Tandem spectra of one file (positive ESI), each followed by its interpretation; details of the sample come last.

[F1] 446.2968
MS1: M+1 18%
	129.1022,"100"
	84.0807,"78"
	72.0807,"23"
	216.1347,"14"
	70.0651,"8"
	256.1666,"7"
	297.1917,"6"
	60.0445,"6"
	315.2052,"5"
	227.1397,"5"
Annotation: Assigned ions: 129.1022 C6H13N2O+, 84.0807 C5H10N+. C20H40N5O6+; most likely C20H39N5O6 as [M+H]+. No structure assigned. Estimated probability 0.99. RT 591 s. Collision energy 50.

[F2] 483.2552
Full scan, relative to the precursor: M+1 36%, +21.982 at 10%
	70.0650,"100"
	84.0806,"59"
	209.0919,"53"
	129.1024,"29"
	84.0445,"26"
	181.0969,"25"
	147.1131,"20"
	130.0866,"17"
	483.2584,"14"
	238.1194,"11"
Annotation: Main product ions: 209.0919 C10H13N2O3+, 129.1024 C6H13N2O+, 84.0806 C5H10N+, 70.0650 C4H8N+. Composition C21H35N6O7+; not identified further. Likely class: Polypeptides. Estimated probability 0.96. RT 592 s. Collision energy 50.

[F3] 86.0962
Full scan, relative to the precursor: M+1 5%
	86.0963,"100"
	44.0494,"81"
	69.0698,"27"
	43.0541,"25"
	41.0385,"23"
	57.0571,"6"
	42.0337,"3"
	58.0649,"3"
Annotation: Peaks explained: 69.0698 C5H9+, 44.0494 C2H6N+, 43.0541 C3H7+, 41.0385 C3H5+. Composition C5H12N+; not identified further. May be an in-source fragment. Estimated probability 1.00. RT 592 s. Collision energy 50.

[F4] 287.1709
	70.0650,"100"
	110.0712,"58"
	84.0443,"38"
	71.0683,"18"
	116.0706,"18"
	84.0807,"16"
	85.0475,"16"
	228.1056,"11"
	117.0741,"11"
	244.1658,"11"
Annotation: Assigned ions: 116.0706 C5H10NO2+, 110.0712 C5H8N3+, 84.0443 C4H6NO+, 70.0650 C4H8N+. C12H23N4O4+; most likely C12H22N4O4 as [M+H]+. No structure assigned. Estimated probability 0.93. RT 592 s. Collision energy 50.

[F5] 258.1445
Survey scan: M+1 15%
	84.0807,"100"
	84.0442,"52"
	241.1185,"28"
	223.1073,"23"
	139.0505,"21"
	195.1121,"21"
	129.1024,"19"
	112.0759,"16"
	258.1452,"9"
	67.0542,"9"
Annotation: Peaks explained: 241.1185 C11H17N2O4+, 223.1073 C11H15N2O3+, 84.0807 C5H10N+, 84.0442 C4H6NO+. Composition C11H20N3O4+; not identified further. Estimated probability 0.99. RT 592 s. Collision energy 50.

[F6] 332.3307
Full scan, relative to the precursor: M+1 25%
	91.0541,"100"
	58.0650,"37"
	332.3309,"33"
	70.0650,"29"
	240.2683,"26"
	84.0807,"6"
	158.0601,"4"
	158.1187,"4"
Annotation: Fragment formulas: 240.2683 C16H34N+, 91.0541 C7H7+, 84.0807 C5H10N+, 70.0650 C4H8N+, 58.0650 C3H8N+. Composition C23H42N+; not identified further. Estimated probability 1.00. RT 592 s. Collision energy 50.

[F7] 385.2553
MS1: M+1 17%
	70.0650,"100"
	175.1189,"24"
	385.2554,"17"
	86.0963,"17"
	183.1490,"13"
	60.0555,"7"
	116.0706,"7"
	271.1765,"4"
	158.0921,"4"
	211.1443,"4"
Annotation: Assigned ions: 271.1765 C12H23N4O3+, 183.1490 C10H19N2O+, 175.1189 C6H15N4O2+, 116.0706 C5H10NO2+, 86.0963 C5H12N+, 70.0650 C4H8N+. C17H33N6O4+; most likely C17H32N6O4 as [M+H]+. No structure assigned. Estimated probability 1.00. RT 593 s. Collision energy 50.
Chance of each structure for C17H32N6O4 [M+H]+: prolylisoleucylarginine, CCC(C)C(NC(=O)C1CCCN1)C(=O)NC(CCCN=C(N)N)C(=O)O, p=0.34; Pro-Leu-Arg, CC(C)CC(NC(=O)C1CCCN1)C(=O)NC(CCCN=C(N)N)C(=O)O, p=0.05; something else, p=0.61

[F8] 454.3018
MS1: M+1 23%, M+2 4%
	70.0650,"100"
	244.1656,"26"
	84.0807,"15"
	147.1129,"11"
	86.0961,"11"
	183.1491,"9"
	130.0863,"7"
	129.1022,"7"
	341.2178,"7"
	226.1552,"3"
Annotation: Peaks explained: 244.1656 C11H22N3O3+, 70.0650 C4H8N+. C22H40N5O5+; most likely C22H39N5O5 as [M+H]+. No structure assigned. Estimated probability 1.00. RT 593 s. Collision energy 50.
Chance of each structure for C22H39N5O5 [M+H]+: CCC(C)C(N)C(=O)N1CCCC1C(=O)N1CCCC1C(=O)NC(CCCCN)C(=O)O (in silico), p=0.20; something else, p=0.80

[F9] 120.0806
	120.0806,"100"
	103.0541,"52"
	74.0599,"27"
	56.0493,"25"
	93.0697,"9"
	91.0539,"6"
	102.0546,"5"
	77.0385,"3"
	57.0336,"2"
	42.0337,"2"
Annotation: Peaks explained: 103.0541 C8H7+, 56.0493 C3H6N+. Composition C8H10N+; not identified further. Estimated probability 1.00. RT 593 s. Collision energy 50.

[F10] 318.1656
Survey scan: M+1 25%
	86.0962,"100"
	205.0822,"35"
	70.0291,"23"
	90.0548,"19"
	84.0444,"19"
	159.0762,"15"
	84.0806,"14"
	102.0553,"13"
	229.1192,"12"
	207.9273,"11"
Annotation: Main product ions: 205.0822 C7H13N2O5+, 86.0962 C5H12N+, 70.0291 C3H4NO+. C13H24N3O6+; most likely C13H23N3O6 as [M+H]+. No structure assigned. Estimated probability 0.97. RT 593 s. Collision energy 50.
Chance of each structure for C13H23N3O6 [M+H]+: Leu-Asp-Ala, CC(C)CC(N)C(=O)NC(CC(=O)O)C(=O)NC(C)C(=O)O, p=0.13; Ile-Asp-Ala, CCC(C)C(N)C(=O)NC(CC(=O)O)C(=O)NC(C)C(=O)O, p=0.08; something else, p=0.79

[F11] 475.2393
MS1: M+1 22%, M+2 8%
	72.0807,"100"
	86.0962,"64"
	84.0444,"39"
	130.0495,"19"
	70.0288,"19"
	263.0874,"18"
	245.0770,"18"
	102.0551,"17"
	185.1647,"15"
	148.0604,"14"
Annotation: Fragments: 263.0874 C9H15N2O7+, 130.0495 C5H8NO3+, 86.0962 C5H12N+, 84.0444 C4H6NO+, 72.0807 C4H10N+, 70.0288 C3H4NO+. C20H35N4O9+; most likely C20H34N4O9 as [M+H]+. No structure assigned. Estimated probability 0.99. RT 593 s. Collision energy 50.

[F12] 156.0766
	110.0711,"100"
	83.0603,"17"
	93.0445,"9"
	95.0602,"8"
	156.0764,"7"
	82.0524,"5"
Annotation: Assigned ions: 110.0711 C5H8N3+, 93.0445 C5H5N2+, 83.0603 C4H7N2+. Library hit: histidine; C6H9N3O2; [M+H]+; OC(=O)C(N)Cc1cnc[nH]1. RT 593 s. Collision energy 50.

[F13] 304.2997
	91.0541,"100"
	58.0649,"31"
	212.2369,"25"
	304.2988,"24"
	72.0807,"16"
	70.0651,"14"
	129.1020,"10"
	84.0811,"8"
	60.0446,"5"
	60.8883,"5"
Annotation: Assigned ions: 91.0541 C7H7+, 58.0649 C3H8N+. Benzododecinium, CCCCCCCCCCCC[N+](C)(C)Cc1ccccc1 or a close isomer (C21H38N, [M]+). Likely class: Benzene and substituted derivatives. Estimated probability 0.93. RT 593 s. Collision energy 50.
Chance of each structure for C21H38N [M]+: Benzododecinium, CCCCCCCCCCCC[N+](C)(C)Cc1ccccc1, p=0.93; something else, p=0.07

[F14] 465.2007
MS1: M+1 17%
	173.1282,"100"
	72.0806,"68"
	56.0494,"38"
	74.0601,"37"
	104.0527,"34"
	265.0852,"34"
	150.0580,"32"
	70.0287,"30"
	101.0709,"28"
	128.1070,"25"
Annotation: Assigned ions: 173.1282 C8H17N2O2+, 72.0806 C4H10N+, 56.0494 C3H6N+. C18H33N4O8S+; most likely C18H32N4O8S as [M+H]+. No structure assigned. Estimated probability 1.00. RT 594 s. Collision energy 50.
Chance of each structure for C18H32N4O8S [M+H]+: CSCCC(NC(=O)C(CC(=O)O)NC(=O)C(NC(=O)C(N)C(C)O)C(C)C)C(=O)O (in silico), p=0.06; CSCCC(NC(=O)CC(NC(=O)C(NC(=O)C(N)C(C)O)C(C)C)C(=O)O)C(=O)O (in silico), p=0.05; something else, p=0.89

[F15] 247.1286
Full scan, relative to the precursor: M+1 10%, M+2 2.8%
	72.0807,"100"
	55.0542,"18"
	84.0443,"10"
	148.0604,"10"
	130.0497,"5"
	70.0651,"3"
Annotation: Main product ions: 148.0604 C5H10NO4+, 130.0497 C5H8NO3+, 84.0443 C4H6NO+, 72.0807 C4H10N+, 55.0542 C4H7+. C10H18N2O5, seen as [M+H]+. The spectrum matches Val-Glu, CC(C)C(N)C(=O)NC(CCC(=O)O)C(=O)O (MSI level 2). RT 594 s. Collision energy 50.

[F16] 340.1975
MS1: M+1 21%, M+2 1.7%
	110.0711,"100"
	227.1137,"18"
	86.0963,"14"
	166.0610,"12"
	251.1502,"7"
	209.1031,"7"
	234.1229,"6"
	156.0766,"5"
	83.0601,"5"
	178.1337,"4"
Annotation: Peaks explained: 251.1502 C12H19N4O2+, 227.1137 C9H15N4O3+, 209.1031 C9H13N4O2+, 166.0610 C7H8N3O2+, 110.0711 C5H8N3+, 86.0963 C5H12N+. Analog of Histidinyl-Isoleucine (CCC(C)C(NC(=O)C(N)Cc1c[nH]cn1)C(=O)O); mass difference +71.0371, +C3H5NO. So [M+H]+ of C15H25N5O4. Suggests an alanine-size residue added. The scaffold is a hypothesis. RT 595 s. Collision energy 50.

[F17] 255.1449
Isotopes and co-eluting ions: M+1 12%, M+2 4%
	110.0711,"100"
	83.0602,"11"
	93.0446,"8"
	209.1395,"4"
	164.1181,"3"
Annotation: Losses: CH2O2 (formic acid (or H2O + CO)) to 209.1395. Characteristic ions: 110.0711 histidine immonium. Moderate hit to histidyl-dl-valine, CC(C)C(NC(=O)C(N)Cc1cnc[nH]1)C(=O)O; C11H18N4O3 as [M+H]+. The formula is firmer than the structure. RT 595 s. Collision energy 50.

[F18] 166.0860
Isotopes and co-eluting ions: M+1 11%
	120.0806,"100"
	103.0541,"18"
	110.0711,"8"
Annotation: Fragments: 120.0806 C8H10N+, 103.0541 C8H7+. C9H12NO2+; most likely C9H11NO2 as [M+H]+. No structure assigned. Estimated probability 1.00. RT 595 s. Collision energy 50.
Chance of each structure for C9H11NO2 [M+H]+: Phenylalanine, NC(Cc1ccccc1)C(=O)O, p=0.37; something else, p=0.63

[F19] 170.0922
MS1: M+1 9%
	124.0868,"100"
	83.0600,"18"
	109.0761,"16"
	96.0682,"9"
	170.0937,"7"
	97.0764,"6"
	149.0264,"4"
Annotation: Losses: CH2O2 (formic acid (or H2O + CO)) to 124.0868. Putatively 1-Methyl-L-histidine (C7H11N3O2, [M+H]+): Cn1cnc(CC(N)C(=O)O)c1 The isomer 3-methylhistidine (Cn1cncc1CC(N)C(=O)O) fits about as well. RT 595 s. Collision energy 50.

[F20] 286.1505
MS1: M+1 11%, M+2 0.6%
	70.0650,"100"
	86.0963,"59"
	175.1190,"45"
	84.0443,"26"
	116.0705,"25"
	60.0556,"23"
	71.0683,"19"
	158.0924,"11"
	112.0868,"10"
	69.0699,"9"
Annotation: Peaks explained: 86.0963 C5H12N+, 70.0650 C4H8N+. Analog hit: Pyroglutamylisoleucylarginine | CCC(C)C(NC(=O)C1CCC(=O)N1)C(=O)NC(CCCN=C(N)N)C(=O)O | [M+H]+ | delta -113.0841 | -C6H11NO. So [M+H]+ of C11H19N5O4. The link is tentative. RT 595 s. Collision energy 50.

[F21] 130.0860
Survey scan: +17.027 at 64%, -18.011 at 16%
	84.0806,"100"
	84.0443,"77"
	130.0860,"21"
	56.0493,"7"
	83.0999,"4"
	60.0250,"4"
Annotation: Peaks explained: 84.0806 C5H10N+, 84.0443 C4H6NO+, 56.0493 C3H6N+. Composition C6H12NO2+; not identified further. May be an in-source fragment. Estimated probability 1.00. RT 595 s. Collision energy 50.

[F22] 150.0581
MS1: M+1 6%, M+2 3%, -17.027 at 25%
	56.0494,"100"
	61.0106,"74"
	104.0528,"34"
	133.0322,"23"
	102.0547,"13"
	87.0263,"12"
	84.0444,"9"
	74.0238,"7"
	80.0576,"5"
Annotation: Assigned ions: 61.0106 C2H5S+, 56.0494 C3H6N+. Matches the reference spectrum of Methionine. Formula C5H11NO2S, ion [M+H]+, structure CSCCC(N)C(=O)O. RT 596 s. Collision energy 50.

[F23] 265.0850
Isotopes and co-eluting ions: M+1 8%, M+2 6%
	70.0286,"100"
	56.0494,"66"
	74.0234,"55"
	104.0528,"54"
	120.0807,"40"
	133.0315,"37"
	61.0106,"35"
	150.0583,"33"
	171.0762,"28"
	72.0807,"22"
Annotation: Fragment formulas: 133.0315 C5H9O2S+, 120.0807 C8H10N+, 104.0528 C4H10NS+, 74.0234 C2H4NO2+, 70.0286 C3H4NO+, 56.0494 C3H6N+. Composition C9H17N2O5S+; not identified further. Estimated probability 1.00. RT 596 s. Collision energy 50.

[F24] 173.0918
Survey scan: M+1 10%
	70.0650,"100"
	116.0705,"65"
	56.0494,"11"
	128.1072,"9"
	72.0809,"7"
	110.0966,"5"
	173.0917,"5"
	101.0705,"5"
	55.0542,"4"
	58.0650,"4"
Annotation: Fragment formulas: 116.0705 C5H10NO2+, 72.0809 C4H10N+, 70.0650 C4H8N+, 56.0494 C3H6N+. Glycyl-L-proline, NCC(=O)N1CCCC1C(=O)O or a close isomer (C7H12N2O3, [M+H]+). Estimated probability 0.93. RT 596 s. Collision energy 50.
Chance of each structure for C7H12N2O3 [M+H]+: Glycyl-L-proline, NCC(=O)N1CCCC1C(=O)O, p=0.93; something else, p=0.07

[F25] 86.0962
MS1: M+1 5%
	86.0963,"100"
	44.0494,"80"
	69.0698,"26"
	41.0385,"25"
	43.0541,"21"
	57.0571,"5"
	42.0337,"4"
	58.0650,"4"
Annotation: Fragments: 69.0698 C5H9+, 58.0650 C3H8N+, 44.0494 C2H6N+, 43.0541 C3H7+, 42.0337 C2H4N+, 41.0385 C3H5+. Composition C5H12N+; not identified further. May be an in-source fragment. Estimated probability 1.00. RT 597 s. Collision energy 50.

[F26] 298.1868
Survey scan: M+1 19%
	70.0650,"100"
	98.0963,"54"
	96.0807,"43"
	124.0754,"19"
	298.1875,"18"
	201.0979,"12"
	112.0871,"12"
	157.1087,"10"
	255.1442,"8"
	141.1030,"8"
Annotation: Composition C13H24N5O3+; not identified further. Estimated probability 0.97. RT 597 s. Collision energy 50.

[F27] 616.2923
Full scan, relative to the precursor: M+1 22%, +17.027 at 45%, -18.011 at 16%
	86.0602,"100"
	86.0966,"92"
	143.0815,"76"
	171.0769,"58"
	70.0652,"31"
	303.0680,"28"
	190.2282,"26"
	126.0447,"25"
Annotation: C25H42N7O11+; most likely C25H41N7O11 as [M+H]+. No structure assigned. Estimated probability 0.92. RT 597 s. Collision energy 50.

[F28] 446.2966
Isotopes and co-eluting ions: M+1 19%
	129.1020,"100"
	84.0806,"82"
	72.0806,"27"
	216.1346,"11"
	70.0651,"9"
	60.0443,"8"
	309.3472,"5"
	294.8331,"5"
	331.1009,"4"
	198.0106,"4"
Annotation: Main product ions: 129.1020 C6H13N2O+, 84.0806 C5H10N+, 72.0806 C4H10N+. C20H40N5O6+; most likely C20H39N5O6 as [M+H]+. No structure assigned. Estimated probability 0.98. RT 597 s. Collision energy 50.

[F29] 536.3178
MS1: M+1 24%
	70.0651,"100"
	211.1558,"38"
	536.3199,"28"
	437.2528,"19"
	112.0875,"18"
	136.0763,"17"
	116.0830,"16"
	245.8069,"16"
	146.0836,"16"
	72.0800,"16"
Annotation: Peaks explained: 211.1558 C10H19N4O+, 136.0763 C8H10NO+, 112.0875 C5H10N3+, 70.0651 C4H8N+. C25H42N7O6+; most likely C25H41N7O6 as [M+H]+. No structure assigned. Estimated probability 0.95. RT 597 s. Collision energy 50.

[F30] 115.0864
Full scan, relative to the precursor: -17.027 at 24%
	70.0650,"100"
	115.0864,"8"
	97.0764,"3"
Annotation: Composition C5H11N2O+; not identified further. Estimated probability 1.00. RT 597 s. Collision energy 50.
Chance of each structure: 3-aminopiperidin-2-one, NC1CCCNC1=O as [M+H]+, p=0.15; Ornithine, NCCCC(N)C(=O)O as [M+H-H2O]+, p=0.15; prolinamide, NC(=O)C1CCCN1 as [M+H]+, p=0.04; something else, p=0.66

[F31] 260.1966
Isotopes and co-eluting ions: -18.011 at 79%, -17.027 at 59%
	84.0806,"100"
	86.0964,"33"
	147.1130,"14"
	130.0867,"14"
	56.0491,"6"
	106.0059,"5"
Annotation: Diagnostic: 86.0964 leucine/isoleucine immonium. Level 3: C12H25N3O3 | [M+H]+ | H-Lys-Leu-OH or isomer | C(N)CCCC(N)C(=O)NC(CC(C)C)C(=O)O The isomer Lysyl-Isoleucine (CCC(C)C(NC(=O)C(N)CCCCN)C(=O)O) fits about as well. RT 597 s. Collision energy 50.

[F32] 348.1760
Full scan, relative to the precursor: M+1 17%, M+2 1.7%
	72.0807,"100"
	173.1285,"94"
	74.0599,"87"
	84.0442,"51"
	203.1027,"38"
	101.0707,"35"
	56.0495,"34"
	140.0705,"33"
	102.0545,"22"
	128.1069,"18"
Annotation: C14H26N3O7+; most likely C14H25N3O7 as [M+H]+. No structure assigned. Estimated probability 1.00. RT 598 s. Collision energy 50.
Chance of each structure for C14H25N3O7 [M+H]+: Thr-Val-Glu, CC(C)C(NC(=O)C(N)C(C)O)C(=O)NC(CCC(=O)O)C(=O)O, p=0.43; something else, p=0.57

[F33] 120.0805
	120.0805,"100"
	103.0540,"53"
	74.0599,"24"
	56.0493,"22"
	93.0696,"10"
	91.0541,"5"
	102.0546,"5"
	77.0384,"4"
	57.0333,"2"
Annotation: Fragment formulas: 103.0540 C8H7+, 93.0696 C7H9+, 56.0493 C3H6N+. Composition C8H10N+; not identified further. Estimated probability 1.00. RT 598 s. Collision energy 50.

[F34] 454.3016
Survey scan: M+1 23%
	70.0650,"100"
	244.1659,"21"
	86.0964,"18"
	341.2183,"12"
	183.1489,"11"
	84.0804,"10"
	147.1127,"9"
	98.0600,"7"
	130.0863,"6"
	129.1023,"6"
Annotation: C22H40N5O5+; most likely C22H39N5O5 as [M+H]+. No structure assigned. Estimated probability 1.00. RT 598 s. Collision energy 50.
Chance of each structure for C22H39N5O5 [M+H]+: CCC(C)C(N)C(=O)N1CCCC1C(=O)N1CCCC1C(=O)NC(CCCCN)C(=O)O (in silico), p=0.20; something else, p=0.80

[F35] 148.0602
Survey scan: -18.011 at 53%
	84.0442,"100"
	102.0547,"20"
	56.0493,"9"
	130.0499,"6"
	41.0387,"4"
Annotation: Fragment formulas: 130.0499 C5H8NO3+, 102.0547 C4H8NO2+, 84.0442 C4H6NO+, 56.0493 C3H6N+. Composition C5H10NO4+; not identified further. May be an in-source fragment. Estimated probability 1.00. RT 598 s. Collision energy 50.

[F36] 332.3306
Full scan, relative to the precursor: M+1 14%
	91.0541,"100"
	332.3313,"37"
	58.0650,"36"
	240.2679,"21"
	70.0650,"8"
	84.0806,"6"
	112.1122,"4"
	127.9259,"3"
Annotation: Peaks explained: 240.2679 C16H34N+, 91.0541 C7H7+, 84.0806 C5H10N+, 70.0650 C4H8N+, 58.0650 C3H8N+. Composition C23H42N+; not identified further. Estimated probability 1.00. RT 598 s. Collision energy 50.

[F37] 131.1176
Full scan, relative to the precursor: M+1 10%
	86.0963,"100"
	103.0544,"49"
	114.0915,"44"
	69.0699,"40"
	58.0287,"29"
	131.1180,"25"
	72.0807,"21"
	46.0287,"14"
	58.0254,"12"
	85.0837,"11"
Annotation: C6H15N2O+; most likely C6H14N2O as [M+H]+. No structure assigned. Estimated probability 0.95. RT 598 s. Collision energy 50.
Chance of each structure for C6H14N2O [M+H]+: N-(5-aminopentyl)formamide, NCCCCCNC=O, p=0.45; something else, p=0.55

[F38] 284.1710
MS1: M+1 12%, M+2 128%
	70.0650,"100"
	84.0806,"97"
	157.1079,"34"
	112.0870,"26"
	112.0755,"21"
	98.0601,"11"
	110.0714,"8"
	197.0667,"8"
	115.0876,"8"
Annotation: Fragments: 157.1079 C6H13N4O+, 112.0870 C5H10N3+, 112.0755 C6H10NO+, 98.0601 C5H8NO+, 84.0806 C5H10N+, 70.0650 C4H8N+. Composition C12H22N5O3+; not identified further. Estimated probability 0.99. RT 598 s. Collision energy 50.

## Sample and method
Species: Escherichia coli
Mass spectrometer: Thermo Orbitrap Exploris 240
Sample: dose: 4x MIC; strain: clinical isolate; material: culture supernatant; time: 4 h
Data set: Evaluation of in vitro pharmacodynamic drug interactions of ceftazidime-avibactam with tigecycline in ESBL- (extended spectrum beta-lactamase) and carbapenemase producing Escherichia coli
